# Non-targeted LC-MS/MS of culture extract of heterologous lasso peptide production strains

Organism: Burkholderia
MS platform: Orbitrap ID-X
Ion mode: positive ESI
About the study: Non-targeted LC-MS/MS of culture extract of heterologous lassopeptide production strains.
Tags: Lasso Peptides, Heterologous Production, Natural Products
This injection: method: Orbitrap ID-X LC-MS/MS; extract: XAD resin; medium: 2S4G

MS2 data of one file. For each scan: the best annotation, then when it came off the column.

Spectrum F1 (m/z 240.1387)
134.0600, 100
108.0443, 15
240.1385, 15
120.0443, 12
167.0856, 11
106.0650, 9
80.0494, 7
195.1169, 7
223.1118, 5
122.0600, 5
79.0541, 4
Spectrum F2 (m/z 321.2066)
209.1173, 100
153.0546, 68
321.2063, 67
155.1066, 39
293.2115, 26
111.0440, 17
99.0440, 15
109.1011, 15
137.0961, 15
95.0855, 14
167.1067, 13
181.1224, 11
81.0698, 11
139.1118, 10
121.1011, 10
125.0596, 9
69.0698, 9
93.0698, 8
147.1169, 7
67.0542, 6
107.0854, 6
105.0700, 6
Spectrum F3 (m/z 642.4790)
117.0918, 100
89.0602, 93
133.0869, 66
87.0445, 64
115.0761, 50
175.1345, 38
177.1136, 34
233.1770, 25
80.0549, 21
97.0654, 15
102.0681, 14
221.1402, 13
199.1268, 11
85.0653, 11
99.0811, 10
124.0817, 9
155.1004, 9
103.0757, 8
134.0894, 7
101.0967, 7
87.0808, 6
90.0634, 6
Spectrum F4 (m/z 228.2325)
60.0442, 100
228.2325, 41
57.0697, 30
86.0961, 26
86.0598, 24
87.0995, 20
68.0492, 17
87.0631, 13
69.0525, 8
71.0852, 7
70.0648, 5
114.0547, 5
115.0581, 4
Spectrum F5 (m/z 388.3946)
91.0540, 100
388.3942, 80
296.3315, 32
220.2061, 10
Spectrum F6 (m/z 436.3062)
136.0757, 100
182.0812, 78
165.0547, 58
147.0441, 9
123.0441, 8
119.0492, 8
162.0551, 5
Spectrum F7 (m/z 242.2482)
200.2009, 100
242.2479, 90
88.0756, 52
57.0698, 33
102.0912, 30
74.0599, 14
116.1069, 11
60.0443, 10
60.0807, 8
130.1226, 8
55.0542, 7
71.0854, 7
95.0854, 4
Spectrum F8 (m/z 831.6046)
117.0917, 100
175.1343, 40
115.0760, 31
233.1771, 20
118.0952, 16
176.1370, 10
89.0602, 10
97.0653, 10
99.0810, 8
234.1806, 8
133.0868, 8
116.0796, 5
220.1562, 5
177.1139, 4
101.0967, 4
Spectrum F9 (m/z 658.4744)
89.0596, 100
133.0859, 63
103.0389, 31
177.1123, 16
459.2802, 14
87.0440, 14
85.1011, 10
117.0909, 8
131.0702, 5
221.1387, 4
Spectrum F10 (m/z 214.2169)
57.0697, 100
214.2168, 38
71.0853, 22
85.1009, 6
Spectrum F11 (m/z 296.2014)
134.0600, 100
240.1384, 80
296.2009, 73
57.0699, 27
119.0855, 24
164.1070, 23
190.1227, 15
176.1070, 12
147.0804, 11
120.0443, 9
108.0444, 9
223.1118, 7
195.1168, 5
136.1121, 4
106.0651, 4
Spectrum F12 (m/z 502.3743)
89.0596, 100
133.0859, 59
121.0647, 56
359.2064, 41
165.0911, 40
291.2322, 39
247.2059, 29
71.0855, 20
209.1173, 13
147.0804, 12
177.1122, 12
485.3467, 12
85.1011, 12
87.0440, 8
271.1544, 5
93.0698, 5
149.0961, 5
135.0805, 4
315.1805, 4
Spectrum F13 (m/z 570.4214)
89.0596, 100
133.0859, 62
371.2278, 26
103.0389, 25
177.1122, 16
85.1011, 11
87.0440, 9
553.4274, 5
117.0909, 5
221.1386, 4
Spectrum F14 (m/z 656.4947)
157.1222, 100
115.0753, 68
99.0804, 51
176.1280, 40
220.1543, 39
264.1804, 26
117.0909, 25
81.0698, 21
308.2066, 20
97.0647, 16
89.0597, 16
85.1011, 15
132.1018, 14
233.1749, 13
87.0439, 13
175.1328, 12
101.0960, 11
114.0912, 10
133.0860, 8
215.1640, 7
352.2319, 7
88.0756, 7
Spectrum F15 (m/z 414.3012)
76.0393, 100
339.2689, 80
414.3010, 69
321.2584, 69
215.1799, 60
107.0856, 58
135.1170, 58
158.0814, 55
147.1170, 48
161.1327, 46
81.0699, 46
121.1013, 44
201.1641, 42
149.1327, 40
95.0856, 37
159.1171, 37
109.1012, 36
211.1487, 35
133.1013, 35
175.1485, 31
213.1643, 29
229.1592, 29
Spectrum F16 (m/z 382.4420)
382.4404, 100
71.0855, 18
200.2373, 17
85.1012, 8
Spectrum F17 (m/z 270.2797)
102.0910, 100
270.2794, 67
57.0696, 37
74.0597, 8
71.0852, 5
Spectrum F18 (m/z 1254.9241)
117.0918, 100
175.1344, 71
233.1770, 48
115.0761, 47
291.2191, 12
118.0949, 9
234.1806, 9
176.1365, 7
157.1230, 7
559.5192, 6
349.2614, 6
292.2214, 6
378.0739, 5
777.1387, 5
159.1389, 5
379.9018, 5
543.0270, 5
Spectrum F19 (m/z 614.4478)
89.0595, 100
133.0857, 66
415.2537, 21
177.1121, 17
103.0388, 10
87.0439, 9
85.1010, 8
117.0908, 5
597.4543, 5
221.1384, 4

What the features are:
F1 (240.1387): Main product ions: 134.0600 C8H8NO+, 120.0443 C7H6NO+, 108.0443 C6H6NO+. Composition C16H18NO+; not identified further. Estimated probability 1.00. RT 10.76 min.
F2 (321.2066): Fragment formulas: 209.1173 C12H17O3+, 155.1066 C9H15O2+, 153.0546 C8H9O3+. Likely formula C19H28O4 ([M+H]+, ion C19H29O4+). Estimated probability 0.90. RT 9.99 min.
F3 (642.4790): Composition C32H68NO11+; not identified further. RT 10.27 min.
F4 (228.2325): Fragments: 86.0961 C5H12N+, 60.0442 C2H6NO+, 57.0697 C4H9+. Likely formula C14H29NO ([M+H]+, ion C14H30NO+). Estimated probability 0.92. RT 10.45 min.
Chance of each structure for C14H29NO [M+H]+: 4-decylmorpholine, CCCCCCCCCCN1CCOCC1: 0.11; N-dodecylacetamide, CCCCCCCCCCCCNC(C)=O: 0.05; other: 0.84
F5 (388.3946): Main product ions: 296.3315 C20H42N+, 91.0540 C7H7+. Composition C27H50N+; not identified further. Likely class: Benzene and substituted derivatives. Estimated probability 1.00. RT 10.30 min.
F6 (436.3062): Likely formula C25H41NO5 ([M+H]+, ion C25H42NO5+). Likely class: Carboxylic acids and derivatives. RT 10.40 min.
F7 (242.2482): Level 3: related to the [M+H]+ ion of amylamine-C12:0, CCCCCCCCCCCC(=O)NCCCCC, with -C2H4 (-28.0313 Da). Ion C15H32NO+, neutral C15H31NO. Suggests C2H4 fewer (chain two carbons shorter). RT 10.53 min.
F8 (831.6046): Composition C42H87O15+; not identified further. Another ion of the same compound would help confirm this. Estimated probability 0.92. RT 10.11 min.
F9 (658.4744): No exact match. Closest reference: Polidocanol, CCCCCCCCCCCCOCCOCCOCCOCCOCCOCCOCCOCCOCCO ([M+NH4]+ 600.4681), shifted by +58.0055 (+C2H2O2). That gives C32H64O12 ([M+NH4]+). The scaffold is a hypothesis. RT 10.83 min.
F10 (214.2169): Fragment formulas: 85.1009 C6H13+, 71.0853 C5H11+, 57.0697 C4H9+. Composition C13H28NO+; not identified further. Estimated probability 1.00. RT 10.46 min.
F11 (296.2014): Composition C20H26NO+; not identified further. RT 10.75 min.
F12 (502.3743): Fragments: 359.2064 C18H31O7+, 121.0647 C8H9O+. Composition C27H52NO7+; not identified further. Likely class: Benzene and substituted derivatives. Estimated probability 1.00. RT 10.65 min.
F13 (570.4214): Peaks explained: 133.0859 C6H13O3+, 89.0596 C4H9O2+. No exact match. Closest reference: Polidocanol, CCCCCCCCCCCCOCCOCCOCCOCCOCCOCCOCCOCCOCCO ([M+NH4]+ 600.4681), shifted by -30.0470 (-C2H6). Formula C28H56O10, [M+NH4]+. The scaffold is a hypothesis. RT 10.85 min.
F14 (656.4947): Composition C33H70NO11+; not identified further. Likely class: Organooxygen compounds. RT 10.32 min.
F15 (414.3012): Fragments: 339.2689 C24H35O+, 321.2584 C24H33+, 215.1799 C16H23+, 76.0393 C2H6NO2+. Putatively Glycoursodeoxycholic acid (C26H43NO5, [M+H-2H2O]+): C(=O)(CCC(C)C1CCC2C3C(O)CC4CC(O)CCC4(C)C3CCC12C)NCC(=O)O Ambiguous: glycodeoxycholic acid (CC(CCC(=O)NCC(=O)O)C1CCC2C3CCC4CC(O)CCC4(C)C3CC(O)C12C) fits too. Class: Steroids and steroid derivatives. RT 10.30 min.
F16 (382.4420): Composition C26H56N+; not identified further. Likely class: Organonitrogen compounds. RT 10.09 min.
F17 (270.2797): Likely formula C17H35NO ([M+H]+, ion C17H36NO+). RT 11.06 min.
F18 (1254.9241): Composition C63H132NO22+; not identified further. RT 11.55 min.
F19 (614.4478): Level 3: related to the [M+NH4]+ ion of Polidocanol, CCCCCCCCCCCCOCCOCCOCCOCCOCCOCCOCCOCCOCCO, with +O -H2 (+13.9793 Da). Ion C30H64NO11+, neutral C30H60O11. Treat the relationship as a lead only. RT 10.85 min.
